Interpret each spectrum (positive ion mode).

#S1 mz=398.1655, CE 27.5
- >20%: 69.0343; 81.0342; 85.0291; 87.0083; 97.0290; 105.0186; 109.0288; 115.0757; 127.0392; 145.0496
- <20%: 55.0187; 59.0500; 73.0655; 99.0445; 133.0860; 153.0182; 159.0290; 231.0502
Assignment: C15H28NO11+; most likely C15H24O11 as [M+NH4]+. No structure assigned. Confidence 0.96.
Peaks: m/z 55.0187 C3H3O+; m/z 59.0500 C3H7O+; m/z 69.0343 C4H5O+; m/z 73.0655 C4H9O+; m/z 81.0342 C5H5O+; m/z 85.0291 C4H5O2+; m/z 87.0083 C3H3O3+; m/z 97.0290 C5H5O2+; m/z 99.0445 C5H7O2+; m/z 105.0186 C3H5O4+; m/z 109.0288 C6H5O2+; m/z 115.0757 C6H11O2+; m/z 127.0392 C6H7O3+; m/z 133.0860 C6H13O3+; m/z 145.0496 C6H9O4+; m/z 153.0182 C7H5O4+; m/z 159.0290 C6H7O5+

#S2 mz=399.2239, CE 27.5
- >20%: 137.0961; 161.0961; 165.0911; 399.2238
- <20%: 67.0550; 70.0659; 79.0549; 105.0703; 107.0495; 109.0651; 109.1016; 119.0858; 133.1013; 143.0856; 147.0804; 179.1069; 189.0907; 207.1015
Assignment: Formula only (level 4): C18H30N4O6, [M+H]+.
Peaks: m/z 67.0550 C5H7+; m/z 70.0659 C4H8N+; m/z 79.0549 C6H7+; m/z 105.0703 C8H9+; m/z 107.0495 C7H7O+; m/z 109.0651 C7H9O+; m/z 109.1016 C8H13+; m/z 119.0858 C9H11+; m/z 133.1013 C10H13+; m/z 137.0961 C9H13O+; m/z 143.0856 C11H11+; m/z 147.0804 C10H11O+; m/z 161.0961 C11H13O+; m/z 165.0911 C10H13O2+; m/z 179.1069 C11H15O2+; m/z 189.0907 C12H13O2+; m/z 207.1015 C12H15O3+; m/z 399.2238 C18H31N4O6+ (precursor)

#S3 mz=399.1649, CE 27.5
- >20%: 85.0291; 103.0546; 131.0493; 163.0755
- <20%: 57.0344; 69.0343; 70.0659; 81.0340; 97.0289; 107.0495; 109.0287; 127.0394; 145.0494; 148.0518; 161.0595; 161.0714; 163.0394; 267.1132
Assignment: Composition C19H27O9+; not identified further. Confidence 1.00.
Peaks: m/z 57.0344 C3H5O+; m/z 69.0343 C4H5O+; m/z 81.0340 C5H5O+; m/z 85.0291 C4H5O2+; m/z 97.0289 C5H5O2+; m/z 103.0546 C8H7+; m/z 109.0287 C6H5O2+; m/z 127.0394 C6H7O3+; m/z 131.0493 C9H7O+; m/z 148.0518 C9H8O2+•; m/z 161.0595 C10H9O2+; m/z 163.0755 C10H11O2+

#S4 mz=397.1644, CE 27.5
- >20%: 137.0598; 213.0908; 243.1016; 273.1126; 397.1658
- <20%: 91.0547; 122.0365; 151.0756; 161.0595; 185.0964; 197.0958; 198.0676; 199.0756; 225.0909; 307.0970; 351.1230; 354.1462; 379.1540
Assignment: Composition C23H25O6+; not identified further. Confidence 0.98.
Peaks: m/z 91.0547 C7H7+; m/z 122.0365 C7H6O2+•; m/z 137.0598 C8H9O2+; m/z 151.0756 C9H11O2+; m/z 161.0595 C10H9O2+; m/z 185.0964 C13H13O+; m/z 197.0958 C14H13O+; m/z 198.0676 C13H10O2+•; m/z 199.0756 C13H11O2+; m/z 213.0908 C14H13O2+; m/z 225.0909 C15H13O2+; m/z 243.1016 C15H15O3+; m/z 273.1126 C16H17O4+; m/z 307.0970 C19H15O4+ (C4H10O2 lost); m/z 351.1230 C21H19O5+ (C2H6O lost); m/z 354.1462 C21H22O5+•; m/z 379.1540 C23H23O5+ (H2O lost); m/z 397.1658 C23H25O6+ (precursor)

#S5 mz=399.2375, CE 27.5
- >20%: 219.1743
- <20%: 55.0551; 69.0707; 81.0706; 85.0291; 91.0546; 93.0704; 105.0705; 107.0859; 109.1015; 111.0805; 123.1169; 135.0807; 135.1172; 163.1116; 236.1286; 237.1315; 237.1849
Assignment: C21H35O7+; most likely C21H34O7 as [M+H]+. No structure assigned. Confidence 0.96.
Peaks: m/z 55.0551 C4H7+; m/z 69.0707 C5H9+; m/z 81.0706 C6H9+; m/z 85.0291 C4H5O2+; m/z 91.0546 C7H7+; m/z 93.0704 C7H9+; m/z 105.0705 C8H9+; m/z 107.0859 C8H11+; m/z 109.1015 C8H13+; m/z 111.0805 C7H11O+; m/z 123.1169 C9H15+; m/z 135.0807 C9H11O+; m/z 135.1172 C10H15+; m/z 163.1116 C11H15O+; m/z 219.1743 C15H23O+; m/z 237.1849 C15H25O2+

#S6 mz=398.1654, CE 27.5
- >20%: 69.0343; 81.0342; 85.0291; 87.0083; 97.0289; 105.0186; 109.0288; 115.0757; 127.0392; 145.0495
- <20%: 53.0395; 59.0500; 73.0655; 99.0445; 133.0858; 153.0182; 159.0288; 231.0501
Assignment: C15H28NO11+; most likely C15H24O11 as [M+NH4]+. No structure assigned. Confidence 0.95.
Peaks: m/z 53.0395 C4H5+; m/z 59.0500 C3H7O+; m/z 69.0343 C4H5O+; m/z 73.0655 C4H9O+; m/z 81.0342 C5H5O+; m/z 85.0291 C4H5O2+; m/z 87.0083 C3H3O3+; m/z 97.0289 C5H5O2+; m/z 99.0445 C5H7O2+; m/z 105.0186 C3H5O4+; m/z 109.0288 C6H5O2+; m/z 115.0757 C6H11O2+; m/z 127.0392 C6H7O3+; m/z 133.0858 C6H13O3+; m/z 145.0495 C6H9O4+; m/z 153.0182 C7H5O4+; m/z 159.0288 C6H7O5+

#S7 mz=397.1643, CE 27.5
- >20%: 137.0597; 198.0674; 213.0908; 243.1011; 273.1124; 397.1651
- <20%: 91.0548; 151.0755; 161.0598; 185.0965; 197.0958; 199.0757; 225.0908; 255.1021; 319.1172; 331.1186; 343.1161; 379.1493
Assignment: Composition C23H25O6+; not identified further. Confidence 0.98.
Peaks: m/z 91.0548 C7H7+; m/z 137.0597 C8H9O2+; m/z 151.0755 C9H11O2+; m/z 161.0598 C10H9O2+; m/z 185.0965 C13H13O+; m/z 197.0958 C14H13O+; m/z 198.0674 C13H10O2+•; m/z 199.0757 C13H11O2+; m/z 213.0908 C14H13O2+; m/z 225.0908 C15H13O2+; m/z 243.1011 C15H15O3+; m/z 255.1021 C16H15O3+; m/z 273.1124 C16H17O4+; m/z 319.1172 C17H19O6+ (C6H6 lost); m/z 331.1186 C18H19O6+ (C5H6 lost); m/z 397.1651 C23H25O6+ (precursor)

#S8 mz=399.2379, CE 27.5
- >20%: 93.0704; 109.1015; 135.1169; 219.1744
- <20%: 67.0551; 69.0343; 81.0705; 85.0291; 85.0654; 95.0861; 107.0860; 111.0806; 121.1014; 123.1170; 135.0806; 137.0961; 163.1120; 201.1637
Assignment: C21H35O7+; most likely C21H34O7 as [M+H]+. No structure assigned. Likely class: Prenol lipids. Confidence 0.99.
Peaks: m/z 67.0551 C5H7+; m/z 69.0343 C4H5O+; m/z 81.0705 C6H9+; m/z 85.0291 C4H5O2+; m/z 85.0654 C5H9O+; m/z 93.0704 C7H9+; m/z 95.0861 C7H11+; m/z 107.0860 C8H11+; m/z 109.1015 C8H13+; m/z 111.0806 C7H11O+; m/z 121.1014 C9H13+; m/z 123.1170 C9H15+; m/z 135.0806 C9H11O+; m/z 135.1169 C10H15+; m/z 137.0961 C9H13O+; m/z 163.1120 C11H15O+; m/z 201.1637 C15H21+; m/z 219.1744 C15H23O+

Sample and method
Species named by the depositors: Indigofera bungeana
Instrument: Q Exactive
Study: Reference metabolome of Indigofera bungeana, several tissues, redundant spectra removed
